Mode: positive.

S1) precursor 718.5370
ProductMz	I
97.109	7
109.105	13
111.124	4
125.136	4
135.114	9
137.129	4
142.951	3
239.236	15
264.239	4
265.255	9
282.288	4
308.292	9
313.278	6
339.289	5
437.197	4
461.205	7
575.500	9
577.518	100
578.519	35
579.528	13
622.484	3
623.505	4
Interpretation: PE 34:1, C39H76NO8P, [M+H]+; phosphatidylethanolamine by its class-specific fragments. RT = 9.5 min.
Assigned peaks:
265.255: C18H33O+
339.289: C21H39O3+

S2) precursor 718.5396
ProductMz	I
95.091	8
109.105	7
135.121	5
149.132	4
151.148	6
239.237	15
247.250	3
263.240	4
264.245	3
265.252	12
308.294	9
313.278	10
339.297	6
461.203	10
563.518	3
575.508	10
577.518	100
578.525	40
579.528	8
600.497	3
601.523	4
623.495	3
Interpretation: Fragments are those of a phosphatidylethanolamine. Mass fits PE 34:1, C39H76NO8P, as [M+H]+. RT = 9.5 min.
Assigned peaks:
151.148: C11H19+
239.237: C16H31O+
265.252: C18H33O+
575.508: C37H67O4+

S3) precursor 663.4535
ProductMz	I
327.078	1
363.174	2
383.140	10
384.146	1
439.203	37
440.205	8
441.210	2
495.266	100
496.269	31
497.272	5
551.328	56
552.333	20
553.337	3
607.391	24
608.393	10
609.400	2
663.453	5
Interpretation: [M+H]+ of Tris(2,4-di-tert-butylphenyl)phosphate (C42H63O4P); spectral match. CC(C)(C)c1ccc(OP(=O)(Oc2ccc(C(C)(C)C)cc2C(C)(C)C)Oc2ccc(C(C)(C)C)cc2C(C)(C)C)c(C(C)(C)C)c1. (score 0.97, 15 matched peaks). RT = 10.2 min.
Assigned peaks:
327.078: C18H16O4P+
383.140: C22H24O4P+
439.203: C26H32O4P+
495.266: C30H40O4P+
551.328: C34H48O4P+
607.391: C38H56O4P+ (C4H8 lost)
663.453: C42H64O4P+ precursor

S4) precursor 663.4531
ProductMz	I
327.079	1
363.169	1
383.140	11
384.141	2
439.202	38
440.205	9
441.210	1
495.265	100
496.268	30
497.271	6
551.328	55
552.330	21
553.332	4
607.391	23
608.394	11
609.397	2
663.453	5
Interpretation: [M+H]+, C42H63O4P, CC(C)(C)c1ccc(OP(=O)(Oc2ccc(C(C)(C)C)cc2C(C)(C)C)Oc2ccc(C(C)(C)C)cc2C(C)(C)C)c(C(C)(C)C)c1, Tris(2,4-di-tert-butylphenyl)phosphate [level 2]. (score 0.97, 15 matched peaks). RT = 10.2 min.
Assigned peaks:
327.079: C18H16O4P+
383.140: C22H24O4P+
439.202: C26H32O4P+
495.265: C30H40O4P+
551.328: C34H48O4P+
607.391: C38H56O4P+ (C4H8 lost)
663.453: C42H64O4P+ precursor

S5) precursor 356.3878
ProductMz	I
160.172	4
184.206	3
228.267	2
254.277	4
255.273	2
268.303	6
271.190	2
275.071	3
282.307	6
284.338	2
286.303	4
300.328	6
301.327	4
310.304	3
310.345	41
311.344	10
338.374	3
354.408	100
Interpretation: No confident match or formula. RT = 10.9 min

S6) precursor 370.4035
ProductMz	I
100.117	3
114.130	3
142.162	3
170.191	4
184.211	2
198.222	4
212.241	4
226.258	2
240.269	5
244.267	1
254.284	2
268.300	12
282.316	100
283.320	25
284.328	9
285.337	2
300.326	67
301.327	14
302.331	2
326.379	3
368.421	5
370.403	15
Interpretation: The ion is C24H52NO+. Class: Organonitrogen compounds. (p = 0.99). RT = 11.3 min.
Assigned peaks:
240.269: C16H34N+
268.300: C18H38N+
282.316: C19H40N+ (C5H12O lost)
300.326: C19H42NO+ (C5H10 lost)
370.403: C24H52NO+ precursor

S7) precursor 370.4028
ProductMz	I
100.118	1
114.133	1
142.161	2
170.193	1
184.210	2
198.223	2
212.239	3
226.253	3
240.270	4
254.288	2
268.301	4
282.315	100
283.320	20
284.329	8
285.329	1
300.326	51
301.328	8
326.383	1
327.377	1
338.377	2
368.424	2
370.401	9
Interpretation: The ion is C24H52NO+. (p = 0.99). RT = 11.4 min.
Assigned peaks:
282.315: C19H40N+ (C5H12O lost)
300.326: C19H42NO+ (C5H10 lost)

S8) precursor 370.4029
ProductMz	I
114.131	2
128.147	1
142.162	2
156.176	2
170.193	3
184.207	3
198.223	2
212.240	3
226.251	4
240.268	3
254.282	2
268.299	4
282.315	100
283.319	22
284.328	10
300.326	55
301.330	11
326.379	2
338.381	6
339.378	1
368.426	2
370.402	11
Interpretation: The ion is C24H52NO+. (p = 0.99). RT = 11.4 min.
Assigned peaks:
282.315: C19H40N+ (C5H12O lost)
300.326: C19H42NO+ (C5H10 lost)
338.381: C23H48N+ (CH4O lost)
370.402: C24H52NO+ precursor

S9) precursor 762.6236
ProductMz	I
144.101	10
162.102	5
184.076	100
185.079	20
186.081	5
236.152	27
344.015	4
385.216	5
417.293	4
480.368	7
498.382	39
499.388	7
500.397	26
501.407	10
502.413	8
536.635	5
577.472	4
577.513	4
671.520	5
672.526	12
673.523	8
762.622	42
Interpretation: DGTS or DGTA betaine lipid; DGTS 36:3; C46H83NO7; [M+H]+. RT = 11.6 min.
Assigned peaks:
184.076: C12H10NO+
236.152: C10H22NO5+
480.368: C28H50NO5+
498.382: C28H52NO6+
500.397: C28H54NO6+
502.413: C28H56NO6+
762.622: C46H84NO7+ precursor

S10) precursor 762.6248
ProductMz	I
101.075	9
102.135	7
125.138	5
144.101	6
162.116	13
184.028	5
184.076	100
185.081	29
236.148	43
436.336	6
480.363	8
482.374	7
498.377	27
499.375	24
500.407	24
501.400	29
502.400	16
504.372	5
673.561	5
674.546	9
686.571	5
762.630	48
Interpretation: Lipid: DGTS 36:3 (C46H83NO7, [M+H]+). RT = 11.9 min.
Assigned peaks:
501.400: C32H53O4+
504.372: C30H50NO5+
673.561: C46H73O3+ (H11NO4 lost)
686.571: C43H76NO5+ (C3H8O2 lost)
762.630: C46H84NO7+ precursor

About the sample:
Mass spectrometer: impact
Run type: blank
Data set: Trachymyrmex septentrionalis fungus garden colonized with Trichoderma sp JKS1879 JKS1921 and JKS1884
Tags: Fungus garden, Trichoderma
